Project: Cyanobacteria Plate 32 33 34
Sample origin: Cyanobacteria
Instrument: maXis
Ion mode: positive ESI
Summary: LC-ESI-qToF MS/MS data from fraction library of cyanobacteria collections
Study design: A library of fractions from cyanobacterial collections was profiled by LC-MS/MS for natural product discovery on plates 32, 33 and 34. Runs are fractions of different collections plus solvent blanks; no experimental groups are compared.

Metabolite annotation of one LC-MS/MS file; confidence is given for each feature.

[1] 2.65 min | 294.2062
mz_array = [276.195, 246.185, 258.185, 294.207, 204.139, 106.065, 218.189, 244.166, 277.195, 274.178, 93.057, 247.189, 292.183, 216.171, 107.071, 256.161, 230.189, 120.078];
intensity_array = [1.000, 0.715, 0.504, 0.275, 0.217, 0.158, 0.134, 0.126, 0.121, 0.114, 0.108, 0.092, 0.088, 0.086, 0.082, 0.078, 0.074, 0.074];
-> C17H28NO3+; most likely C17H27NO3 as [M+H]+. No structure assigned. Estimated probability 0.91.
Annotated peaks: 93.057: C6H7N+• | 106.065: C7H8N+ | 107.071: C4H11O3+ | 204.139: C13H18NO+ (C4H10O2 lost) | 230.189: C16H24N+ (CH2O2 + H2O lost) | 246.185: C16H24NO+ (CH4O2 lost) | 258.185: C17H24NO+ (2 H2O lost) | 276.195: C17H26NO2+ (H2O lost) | 294.207: C17H28NO3+ (precursor)

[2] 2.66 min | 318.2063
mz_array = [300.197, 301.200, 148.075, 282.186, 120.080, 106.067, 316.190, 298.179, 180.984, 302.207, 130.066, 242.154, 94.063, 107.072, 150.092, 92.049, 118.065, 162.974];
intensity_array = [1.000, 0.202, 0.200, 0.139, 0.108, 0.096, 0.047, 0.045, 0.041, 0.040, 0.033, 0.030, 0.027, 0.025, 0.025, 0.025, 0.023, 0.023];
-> Composition C19H28NO3+; not identified further. Estimated probability 0.92.
Annotated peaks: 120.080: C8H10N+ | 148.075: C9H10NO+ | 282.186: C19H24NO+ (2 H2O lost) | 300.197: C19H26NO2+ (H2O lost)

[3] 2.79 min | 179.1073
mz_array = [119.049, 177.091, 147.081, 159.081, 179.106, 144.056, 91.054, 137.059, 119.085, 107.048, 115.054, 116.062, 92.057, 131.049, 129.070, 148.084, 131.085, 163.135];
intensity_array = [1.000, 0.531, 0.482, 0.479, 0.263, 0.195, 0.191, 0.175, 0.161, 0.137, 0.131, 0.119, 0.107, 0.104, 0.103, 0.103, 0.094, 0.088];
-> Composition C11H15O2+; not identified further. Estimated probability 1.00.
Annotated peaks: 91.054: C7H7+ (C4H8O2 lost) | 107.048: C7H7O+ (C4H8O lost) | 115.054: C9H7+ (C2H8O2 lost) | 116.062: C9H8+• | 119.049: C8H7O+ (C3H8O lost) | 119.085: C9H11+ (C2H4O2 lost) | 129.070: C10H9+ (CH6O2 lost) | 131.049: C9H7O+ (C2H8O lost) | 131.085: C10H11+ (CH4O2 lost) | 137.059: C8H9O2+ (C3H6 lost) | 147.081: C10H11O+ (CH4O lost) | 179.106: C11H15O2+ (precursor)

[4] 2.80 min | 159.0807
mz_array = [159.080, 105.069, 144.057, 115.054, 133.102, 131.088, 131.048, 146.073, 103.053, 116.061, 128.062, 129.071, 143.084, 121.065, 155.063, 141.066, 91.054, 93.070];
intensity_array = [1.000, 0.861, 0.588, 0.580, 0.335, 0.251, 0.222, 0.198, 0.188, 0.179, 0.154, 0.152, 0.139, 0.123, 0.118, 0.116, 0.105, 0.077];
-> Composition C11H11O+; not identified further. Estimated probability 0.99.
Annotated peaks: 91.054: C7H7+ (C4H4O lost) | 93.070: C7H9+ (C4H2O lost) | 103.053: C8H7+ (C3H4O lost) | 105.069: C8H9+ (C3H2O lost) | 115.054: C9H7+ (C2H4O lost) | 116.061: C9H8+• | 121.065: C8H9O+ (C3H2 lost) | 128.062: C10H8+• | 144.057: C10H8O+• | 146.073: C10H10O+• | 159.080: C11H11O+ (precursor)

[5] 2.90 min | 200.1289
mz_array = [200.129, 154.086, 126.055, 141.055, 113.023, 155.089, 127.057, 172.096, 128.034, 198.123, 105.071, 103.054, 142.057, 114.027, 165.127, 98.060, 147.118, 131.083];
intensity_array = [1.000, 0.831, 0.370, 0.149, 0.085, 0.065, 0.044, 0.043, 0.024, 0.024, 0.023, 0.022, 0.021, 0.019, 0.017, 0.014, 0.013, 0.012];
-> C10H18NO3+; most likely C10H17NO3 as [M+H]+. No structure assigned. Estimated probability 0.92.
Annotated peaks: 113.023: C5H5O3+ (C5H13N lost) | 126.055: C6H8NO2+ (C4H10O lost) | 141.055: C7H9O3+ (C3H9N lost) | 154.086: C8H12NO2+ (C2H6O lost) | 172.096: C8H14NO3+ (C2H4 lost)

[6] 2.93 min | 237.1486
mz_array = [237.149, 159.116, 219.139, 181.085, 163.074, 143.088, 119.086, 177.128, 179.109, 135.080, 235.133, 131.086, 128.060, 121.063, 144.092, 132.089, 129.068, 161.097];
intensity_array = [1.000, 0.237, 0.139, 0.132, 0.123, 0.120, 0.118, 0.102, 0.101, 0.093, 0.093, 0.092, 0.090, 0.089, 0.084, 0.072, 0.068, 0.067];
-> Precursor ion composition C14H21O3+; no structure assigned.
Annotated peaks: 119.086: C9H11+ | 131.086: C10H11+ | 135.080: C9H11O+ | 159.116: C12H15+ (C2H6O3 lost) | 161.097: C11H13O+ (C3H8O2 lost) | 163.074: C10H11O2+ (C4H10O lost) | 177.128: C12H17O+ (C2H4O2 lost) | 181.085: C10H13O3+ (C4H8 lost) | 219.139: C14H19O2+ (H2O lost) | 237.149: C14H21O3+ (precursor)

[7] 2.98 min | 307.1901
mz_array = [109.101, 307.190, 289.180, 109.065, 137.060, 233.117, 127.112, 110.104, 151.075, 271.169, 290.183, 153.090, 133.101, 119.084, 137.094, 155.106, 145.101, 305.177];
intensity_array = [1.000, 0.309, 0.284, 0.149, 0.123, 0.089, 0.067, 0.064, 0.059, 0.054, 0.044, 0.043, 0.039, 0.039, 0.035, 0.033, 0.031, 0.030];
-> Composition C18H27O4+; not identified further. Estimated probability 0.99.
Annotated peaks: 109.065: C7H9O+ | 109.101: C8H13+ | 127.112: C8H15O+ | 137.060: C8H9O2+ | 151.075: C9H11O2+ | 153.090: C9H13O2+ | 233.117: C14H17O3+ (C4H10O lost) | 271.169: C18H23O2+ (2 H2O lost) | 289.180: C18H25O3+ (H2O lost) | 307.190: C18H27O4+ (precursor)

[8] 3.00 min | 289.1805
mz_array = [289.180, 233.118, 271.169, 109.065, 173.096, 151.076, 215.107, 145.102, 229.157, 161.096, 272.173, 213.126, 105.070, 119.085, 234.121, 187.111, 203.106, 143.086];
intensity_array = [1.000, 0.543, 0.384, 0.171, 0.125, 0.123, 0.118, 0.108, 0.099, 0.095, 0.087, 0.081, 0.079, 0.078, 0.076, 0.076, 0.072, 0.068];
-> Composition C18H25O3+; not identified further. Estimated probability 1.00. Possibly an in-source product of 7.
Annotated peaks: 105.070: C8H9+ | 109.065: C7H9O+ | 119.085: C9H11+ | 143.086: C11H11+ | 145.102: C11H13+ | 151.076: C9H11O2+ | 161.096: C11H13O+ | 173.096: C12H13O+ | 187.111: C13H15O+ | 203.106: C13H15O2+ (C5H10O lost) | 213.126: C15H17O+ (C3H8O2 lost) | 215.107: C14H15O2+ (C4H10O lost) | 229.157: C16H21O+ (C2H4O2 lost) | 233.118: C14H17O3+ (C4H8 lost) | 271.169: C18H23O2+ (H2O lost) | 289.180: C18H25O3+ (precursor)

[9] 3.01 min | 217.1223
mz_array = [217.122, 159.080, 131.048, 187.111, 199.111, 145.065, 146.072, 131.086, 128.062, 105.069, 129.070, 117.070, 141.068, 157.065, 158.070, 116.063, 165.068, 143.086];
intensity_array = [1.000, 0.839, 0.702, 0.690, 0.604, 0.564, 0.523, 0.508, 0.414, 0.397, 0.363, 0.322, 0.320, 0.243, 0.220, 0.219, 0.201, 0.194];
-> Composition C14H17O2+; not identified further. Estimated probability 1.00.
Annotated peaks: 116.063: C9H8+• | 117.070: C9H9+ | 128.062: C10H8+• | 129.070: C10H9+ (C4H8O2 lost) | 131.048: C9H7O+ (C5H10O lost) | 131.086: C10H11+ (C4H6O2 lost) | 143.086: C11H11+ (C3H6O2 lost) | 145.065: C10H9O+ (C4H8O lost) | 146.072: C10H10O+• | 157.065: C11H9O+ (C3H8O lost) | 159.080: C11H11O+ (C3H6O lost) | 187.111: C13H15O+ (CH2O lost) | 199.111: C14H15O+ (H2O lost) | 217.122: C14H17O2+ (precursor)
Ranked candidates: Stiripentol, CC(C)(C)C(O)C=Cc1ccc2c(c1)OCO2 as [M+H-H2O]+ 0.14 | 3-(2,2-dimethylchromen-6-yl)prop-2-en-1-ol, CC1(C)C=Cc2cc(C=CCO)ccc2O1 as [M+H]+ 0.03 | other 0.83

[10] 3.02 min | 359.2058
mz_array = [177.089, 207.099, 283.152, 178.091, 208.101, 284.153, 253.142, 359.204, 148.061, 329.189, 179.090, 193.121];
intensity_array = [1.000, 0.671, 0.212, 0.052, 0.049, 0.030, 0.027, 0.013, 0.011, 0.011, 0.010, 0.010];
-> Composition C14H27N6O5+; not identified further. Class: Organonitrogen compounds. Estimated probability 0.97.
Annotated peaks: 177.089: C7H9N6+ | 207.099: C10H13N3O2+• | 283.152: C11H19N6O3+ (C3H8O2 lost) | 359.204: C14H27N6O5+ (precursor)
Ranked candidates for C14H28N6O6 [M+H-H2O]+: COCN(CO)c1nc(N(COC)COC)nc(N(COC)COC)n1 0.30 | other 0.70

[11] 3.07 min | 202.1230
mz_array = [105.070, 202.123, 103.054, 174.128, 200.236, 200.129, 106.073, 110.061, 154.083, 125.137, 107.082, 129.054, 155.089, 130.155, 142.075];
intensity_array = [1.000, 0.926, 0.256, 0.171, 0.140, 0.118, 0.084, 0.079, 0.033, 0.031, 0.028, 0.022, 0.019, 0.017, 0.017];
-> Composition C13H16NO+; not identified further. Estimated probability 1.00.
Annotated peaks: 103.054: C8H7+ (C5H9NO lost) | 105.070: C8H9+ (C5H7NO lost) | 174.128: C12H16N+ (CO lost) | 202.123: C13H16NO+ (precursor)

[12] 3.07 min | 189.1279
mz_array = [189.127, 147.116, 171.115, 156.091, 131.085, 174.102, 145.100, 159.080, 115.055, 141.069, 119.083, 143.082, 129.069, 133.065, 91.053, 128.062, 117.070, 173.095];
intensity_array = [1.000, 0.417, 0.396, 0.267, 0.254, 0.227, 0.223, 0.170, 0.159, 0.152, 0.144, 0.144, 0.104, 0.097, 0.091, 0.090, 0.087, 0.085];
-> Composition C13H17O+; not identified further. Estimated probability 1.00.
Annotated peaks: 91.053: C7H7+ (C6H10O lost) | 115.055: C9H7+ (C4H10O lost) | 117.070: C9H9+ (C4H8O lost) | 128.062: C10H8+• | 129.069: C10H9+ (C3H8O lost) | 131.085: C10H11+ (C3H6O lost) | 133.065: C9H9O+ (C4H8 lost) | 145.100: C11H13+ (C2H4O lost) | 147.116: C11H15+ (C2H2O lost) | 159.080: C11H11O+ (C2H6 lost) | 173.095: C12H13O+ (CH4 lost) | 189.127: C13H17O+ (precursor)

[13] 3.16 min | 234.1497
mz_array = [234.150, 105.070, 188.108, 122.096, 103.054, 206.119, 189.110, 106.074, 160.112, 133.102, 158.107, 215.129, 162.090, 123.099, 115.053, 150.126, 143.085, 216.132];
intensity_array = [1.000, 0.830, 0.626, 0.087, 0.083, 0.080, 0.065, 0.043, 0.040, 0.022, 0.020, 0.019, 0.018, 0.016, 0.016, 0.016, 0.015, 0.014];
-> Composition C14H20NO2+; not identified further. Estimated probability 1.00.
Annotated peaks: 103.054: C8H7+ | 105.070: C8H9+ | 122.096: C8H12N+ | 160.112: C11H14N+ (C3H6O2 lost) | 188.108: C12H14NO+ (C2H6O lost) | 234.150: C14H20NO2+ (precursor)

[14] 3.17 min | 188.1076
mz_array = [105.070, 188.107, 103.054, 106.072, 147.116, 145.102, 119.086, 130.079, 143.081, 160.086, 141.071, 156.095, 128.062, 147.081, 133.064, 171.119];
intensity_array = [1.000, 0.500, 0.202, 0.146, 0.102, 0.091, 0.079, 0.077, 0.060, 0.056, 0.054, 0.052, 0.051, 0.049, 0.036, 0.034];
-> Composition C12H14NO+; not identified further. Estimated probability 0.98.
Annotated peaks: 103.054: C8H7+ (C4H7NO lost) | 105.070: C8H9+ (C4H5NO lost) | 119.086: C9H11+ (C3H3NO lost) | 147.081: C10H11O+ (C2H3N lost) | 188.107: C12H14NO+ (precursor)

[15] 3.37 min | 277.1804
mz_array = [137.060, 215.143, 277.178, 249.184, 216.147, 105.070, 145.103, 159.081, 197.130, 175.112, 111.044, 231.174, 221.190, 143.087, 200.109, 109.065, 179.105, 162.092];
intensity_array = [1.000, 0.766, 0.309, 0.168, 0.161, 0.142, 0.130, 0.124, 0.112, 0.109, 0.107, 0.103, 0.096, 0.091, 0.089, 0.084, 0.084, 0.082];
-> Composition C17H25O3+; not identified further. Estimated probability 0.99.
Annotated peaks: 105.070: C8H9+ | 109.065: C7H9O+ | 111.044: C6H7O2+ | 137.060: C8H9O2+ | 159.081: C11H11O+ | 175.112: C12H15O+ | 215.143: C15H19O+ (C2H6O2 lost) | 221.190: C15H25O+ (C2O2 lost) | 231.174: C16H23O+ (CH2O2 lost) | 249.184: C16H25O2+ (CO lost) | 277.178: C17H25O3+ (precursor)

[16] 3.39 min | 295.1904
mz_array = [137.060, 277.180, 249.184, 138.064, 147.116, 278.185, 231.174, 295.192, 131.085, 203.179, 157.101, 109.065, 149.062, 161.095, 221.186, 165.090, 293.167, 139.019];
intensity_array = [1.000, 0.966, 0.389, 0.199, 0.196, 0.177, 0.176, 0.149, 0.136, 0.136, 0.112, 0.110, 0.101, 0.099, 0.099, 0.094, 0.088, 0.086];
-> C17H27O4+; most likely C17H26O4 as [M+H]+. No structure assigned. Estimated probability 0.71.
Annotated peaks: 109.065: C7H9O+ | 131.085: C10H11+ | 137.060: C8H9O2+ | 147.116: C11H15+ | 157.101: C12H13+ | 161.095: C11H13O+ | 165.090: C10H13O2+ | 203.179: C15H23+ (C2H4O4 lost) | 231.174: C16H23O+ (CH2O2 + H2O lost) | 249.184: C16H25O2+ (CH2O2 lost) | 277.180: C17H25O3+ (H2O lost) | 295.192: C17H27O4+ (precursor)

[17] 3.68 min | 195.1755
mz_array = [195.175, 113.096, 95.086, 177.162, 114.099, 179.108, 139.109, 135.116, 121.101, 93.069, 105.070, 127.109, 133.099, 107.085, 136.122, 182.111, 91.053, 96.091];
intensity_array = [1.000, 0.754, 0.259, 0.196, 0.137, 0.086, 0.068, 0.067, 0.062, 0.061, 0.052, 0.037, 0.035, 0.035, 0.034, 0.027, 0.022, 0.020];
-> Composition C13H23O+; not identified further. May be an in-source fragment. Estimated probability 0.92.
Annotated peaks: 93.069: C7H9+ | 95.086: C7H11+ | 105.070: C8H9+ (C5H14O lost) | 107.085: C8H11+ (C5H12O lost) | 113.096: C7H13O+ (C6H10 lost) | 121.101: C9H13+ (C4H10O lost) | 195.175: C13H23O+ (precursor)

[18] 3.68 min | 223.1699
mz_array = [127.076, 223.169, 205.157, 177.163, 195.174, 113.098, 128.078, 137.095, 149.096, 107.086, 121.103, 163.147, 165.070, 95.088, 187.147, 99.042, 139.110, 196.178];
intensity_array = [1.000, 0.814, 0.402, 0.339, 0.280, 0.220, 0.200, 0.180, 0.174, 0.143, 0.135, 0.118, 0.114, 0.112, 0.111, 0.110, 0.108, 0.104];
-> Composition C14H23O2+; not identified further. Estimated probability 1.00.
Annotated peaks: 107.086: C8H11+ | 127.076: C7H11O2+ (C7H12 lost) | 137.095: C9H13O+ (C5H10O lost) | 149.096: C10H13O+ (C4H10O lost) | 163.147: C12H19+ (C2H4O2 lost) | 177.163: C13H21+ (CH2O2 lost) | 187.147: C14H19+ (2 H2O lost) | 195.174: C13H23O+ (CO lost) | 223.169: C14H23O2+ (precursor)

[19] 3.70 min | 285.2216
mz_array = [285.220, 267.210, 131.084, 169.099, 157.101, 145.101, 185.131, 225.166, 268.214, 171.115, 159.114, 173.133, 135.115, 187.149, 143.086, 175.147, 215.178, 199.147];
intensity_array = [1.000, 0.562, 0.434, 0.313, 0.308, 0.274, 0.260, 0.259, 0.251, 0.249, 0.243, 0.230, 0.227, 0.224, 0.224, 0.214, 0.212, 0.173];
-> Composition C20H29O+; not identified further. Estimated probability 1.00.
Annotated peaks: 131.084: C10H11+ | 143.086: C11H11+ | 145.101: C11H13+ | 157.101: C12H13+ | 173.133: C13H17+ | 175.147: C13H19+ | 185.131: C14H17+ | 199.147: C15H19+ (C5H10O lost) | 215.178: C16H23+ (C4H6O lost) | 267.210: C20H27+ (H2O lost) | 285.220: C20H29O+ (precursor)

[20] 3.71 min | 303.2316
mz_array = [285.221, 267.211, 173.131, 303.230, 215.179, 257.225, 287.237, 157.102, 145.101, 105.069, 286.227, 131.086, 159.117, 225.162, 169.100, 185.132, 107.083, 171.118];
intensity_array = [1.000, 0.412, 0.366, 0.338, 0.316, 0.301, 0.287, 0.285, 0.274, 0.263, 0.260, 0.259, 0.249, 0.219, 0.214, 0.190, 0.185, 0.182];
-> Composition C20H31O2+; not identified further. Estimated probability 1.00.
Annotated peaks: 105.069: C8H9+ | 131.086: C10H11+ | 145.101: C11H13+ | 157.102: C12H13+ | 159.117: C12H15+ | 171.118: C13H15+ | 173.131: C13H17+ | 185.132: C14H17+ | 215.179: C16H23+ (C4H8O2 lost) | 225.162: C17H21+ (C3H10O2 lost) | 257.225: C19H29+ (CH2O2 lost) | 267.211: C20H27+ (2 H2O lost) | 285.221: C20H29O+ (H2O lost) | 303.230: C20H31O2+ (precursor)

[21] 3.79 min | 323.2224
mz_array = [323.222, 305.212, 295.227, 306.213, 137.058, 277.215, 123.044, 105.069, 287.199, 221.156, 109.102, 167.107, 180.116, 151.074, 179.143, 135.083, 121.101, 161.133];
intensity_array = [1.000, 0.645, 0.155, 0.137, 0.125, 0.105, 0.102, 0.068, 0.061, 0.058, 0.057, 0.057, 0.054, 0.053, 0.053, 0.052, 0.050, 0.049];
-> C19H31O4+; most likely C19H30O4 as [M+H]+. No structure assigned. Estimated probability 0.78.
Annotated peaks: 105.069: C8H9+ | 109.102: C8H13+ | 121.101: C9H13+ | 123.044: C7H7O2+ | 151.074: C9H11O2+ | 161.133: C12H17+ | 167.107: C10H15O2+ | 179.143: C12H19O+ | 277.215: C18H29O2+ (CH2O2 lost) | 287.199: C19H27O2+ (2 H2O lost) | 295.227: C18H31O3+ (CO lost) | 305.212: C19H29O3+ (H2O lost) | 323.222: C19H31O4+ (precursor)

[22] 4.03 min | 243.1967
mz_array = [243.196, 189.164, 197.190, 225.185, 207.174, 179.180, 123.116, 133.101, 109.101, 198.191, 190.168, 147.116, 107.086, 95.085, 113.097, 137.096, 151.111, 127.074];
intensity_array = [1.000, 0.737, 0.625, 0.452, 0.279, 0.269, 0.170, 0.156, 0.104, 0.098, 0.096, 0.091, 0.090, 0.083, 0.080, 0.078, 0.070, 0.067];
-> C14H27O3+; most likely C14H26O3 as [M+H]+. No structure assigned. Estimated probability 0.97.
Annotated peaks: 95.085: C7H11+ | 107.086: C8H11+ | 109.101: C8H13+ | 113.097: C7H13O+ | 123.116: C9H15+ | 127.074: C7H11O2+ | 133.101: C10H13+ | 147.116: C11H15+ (C3H12O3 lost) | 179.180: C13H23+ (CH2O2 + H2O lost) | 189.164: C14H21+ (3 H2O lost) | 197.190: C13H25O+ (CH2O2 lost) | 207.174: C14H23O+ (2 H2O lost) | 225.185: C14H25O2+ (H2O lost) | 243.196: C14H27O3+ (precursor)
Ranked candidates for C14H26O3 [M+H]+: 5-oxotetradecanoic acid, CCCCCCCCCC(=O)CCCC(=O)O 0.28 | 6-Ketomyristic acid, CCCCCCCCC(=O)CCCCC(=O)O 0.03 | other 0.69

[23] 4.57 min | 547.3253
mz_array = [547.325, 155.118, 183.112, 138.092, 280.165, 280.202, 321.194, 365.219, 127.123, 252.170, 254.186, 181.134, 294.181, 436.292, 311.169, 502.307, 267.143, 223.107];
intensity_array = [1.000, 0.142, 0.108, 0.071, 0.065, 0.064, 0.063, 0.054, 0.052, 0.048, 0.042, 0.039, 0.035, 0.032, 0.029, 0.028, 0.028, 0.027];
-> C27H43N6O6+; most likely C27H42N6O6 as [M+H]+. No structure assigned. Class: Carboxylic acids and derivatives. Estimated probability 0.94.
Annotated peaks: 127.123: C7H15N2+ | 138.092: C8H12NO+ | 155.118: C8H15N2O+ | 181.134: C10H17N2O+ | 183.112: C9H15N2O2+ | 223.107: C11H15N2O3+ | 252.170: C13H22N3O2+ | 254.186: C13H24N3O2+ | 280.165: C14H22N3O3+ | 280.202: C15H26N3O2+ | 294.181: C15H24N3O3+ | 311.169: C14H23N4O4+ | 365.219: C18H29N4O4+ | 436.292: C22H38N5O4+ | 547.325: C27H43N6O6+ (precursor)
Ranked candidates for C27H42N6O6 [M+H]+: Westiellamide, CC(C)C1NC(=O)C2N=C(OC2C)C(C(C)C)NC(=O)C2N=C(OC2C)C(C(C)C)NC(=O)C2N=C1OC2C 0.32 | other 0.68

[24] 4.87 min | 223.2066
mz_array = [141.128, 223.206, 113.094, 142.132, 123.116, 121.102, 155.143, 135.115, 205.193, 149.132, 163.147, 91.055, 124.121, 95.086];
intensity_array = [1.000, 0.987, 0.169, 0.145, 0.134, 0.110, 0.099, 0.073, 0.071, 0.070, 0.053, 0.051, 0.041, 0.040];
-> Composition C15H27O+; not identified further. Estimated probability 1.00.
Annotated peaks: 91.055: C7H7+ | 121.102: C9H13+ | 123.116: C9H15+ | 141.128: C9H17O+ (C6H10 lost) | 149.132: C11H17+ (C4H10O lost) | 155.143: C10H19O+ (C5H8 lost) | 163.147: C12H19+ (C3H8O lost) | 223.206: C15H27O+ (precursor)

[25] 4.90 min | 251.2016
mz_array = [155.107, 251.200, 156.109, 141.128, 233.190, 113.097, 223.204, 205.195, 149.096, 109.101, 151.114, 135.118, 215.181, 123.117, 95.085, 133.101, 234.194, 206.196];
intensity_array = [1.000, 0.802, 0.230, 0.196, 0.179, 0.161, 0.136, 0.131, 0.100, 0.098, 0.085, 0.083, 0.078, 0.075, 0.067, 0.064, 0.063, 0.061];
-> Composition C16H27O2+; not identified further. Estimated probability 0.98.
Annotated peaks: 95.085: C7H11+ | 109.101: C8H13+ | 113.097: C7H13O+ | 123.117: C9H15+ | 133.101: C10H13+ | 135.118: C10H15+ | 141.128: C9H17O+ | 149.096: C10H13O+ | 155.107: C9H15O2+ (C7H12 lost) | 205.195: C15H25+ (CH2O2 lost) | 215.181: C16H23+ (2 H2O lost) | 223.204: C15H27O+ (CO lost) | 233.190: C16H25O+ (H2O lost) | 251.200: C16H27O2+ (precursor)

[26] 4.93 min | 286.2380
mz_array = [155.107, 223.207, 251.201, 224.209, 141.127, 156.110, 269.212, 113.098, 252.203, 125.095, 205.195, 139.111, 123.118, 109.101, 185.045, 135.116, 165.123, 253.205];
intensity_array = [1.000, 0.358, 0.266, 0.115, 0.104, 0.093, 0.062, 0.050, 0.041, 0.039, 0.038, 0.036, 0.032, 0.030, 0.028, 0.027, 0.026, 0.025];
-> Tentative composition C16H32NO3+. Estimated probability 0.78.
Annotated peaks: 141.127: C9H17O+ | 155.107: C9H15O2+ | 223.207: C15H27O+ (CH5NO2 lost) | 251.201: C16H27O2+ (H2O + NH3 lost) | 269.212: C16H29O3+ (NH3 lost)

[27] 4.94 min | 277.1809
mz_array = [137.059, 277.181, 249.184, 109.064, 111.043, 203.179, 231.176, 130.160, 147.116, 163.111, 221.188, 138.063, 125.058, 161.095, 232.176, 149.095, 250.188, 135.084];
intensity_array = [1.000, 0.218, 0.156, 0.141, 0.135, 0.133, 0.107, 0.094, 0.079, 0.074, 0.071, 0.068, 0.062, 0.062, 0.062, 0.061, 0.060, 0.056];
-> Composition C17H25O3+; not identified further. Estimated probability 0.99.
Annotated peaks: 137.059: C8H9O2+ | 147.116: C11H15+ | 149.095: C10H13O+ | 161.095: C11H13O+ | 163.111: C11H15O+ | 203.179: C15H23+ (C2H2O3 lost) | 249.184: C16H25O2+ (CO lost) | 277.181: C17H25O3+ (precursor)

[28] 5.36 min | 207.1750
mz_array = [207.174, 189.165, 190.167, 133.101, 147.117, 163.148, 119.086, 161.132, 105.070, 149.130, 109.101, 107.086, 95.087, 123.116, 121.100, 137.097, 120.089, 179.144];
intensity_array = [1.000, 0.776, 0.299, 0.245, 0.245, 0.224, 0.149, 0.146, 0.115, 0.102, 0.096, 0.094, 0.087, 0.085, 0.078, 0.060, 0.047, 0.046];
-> Composition C14H23O+; not identified further. Estimated probability 1.00.
Annotated peaks: 105.070: C8H9+ | 107.086: C8H11+ | 109.101: C8H13+ (C6H10O lost) | 119.086: C9H11+ (C5H12O lost) | 121.100: C9H13+ (C5H10O lost) | 123.116: C9H15+ (C5H8O lost) | 133.101: C10H13+ (C4H10O lost) | 137.097: C9H13O+ (C5H10 lost) | 147.117: C11H15+ (C3H8O lost) | 161.132: C12H17+ (C2H6O lost) | 163.148: C12H19+ (C2H4O lost) | 179.144: C12H19O+ (C2H4 lost) | 189.165: C14H21+ (H2O lost) | 207.174: C14H23O+ (precursor)

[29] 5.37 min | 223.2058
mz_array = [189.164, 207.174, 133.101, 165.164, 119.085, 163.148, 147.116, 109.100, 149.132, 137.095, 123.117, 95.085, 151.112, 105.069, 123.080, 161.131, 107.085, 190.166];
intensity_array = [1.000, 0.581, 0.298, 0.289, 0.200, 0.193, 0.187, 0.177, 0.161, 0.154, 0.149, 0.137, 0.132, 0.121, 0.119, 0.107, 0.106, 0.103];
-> Composition C15H27O+; not identified further. Estimated probability 1.00.
Annotated peaks: 95.085: C7H11+ | 105.069: C8H9+ | 107.085: C8H11+ | 109.100: C8H13+ | 119.085: C9H11+ | 123.080: C8H11O+ | 123.117: C9H15+ | 137.095: C9H13O+ (C6H14 lost) | 149.132: C11H17+ (C4H10O lost) | 151.112: C10H15O+ (C5H12 lost) | 163.148: C12H19+ (C3H8O lost) | 165.164: C12H21+ (C3H6O lost) | 189.164: C14H21+ (CH6O lost) | 207.174: C14H23O+ (CH4 lost)
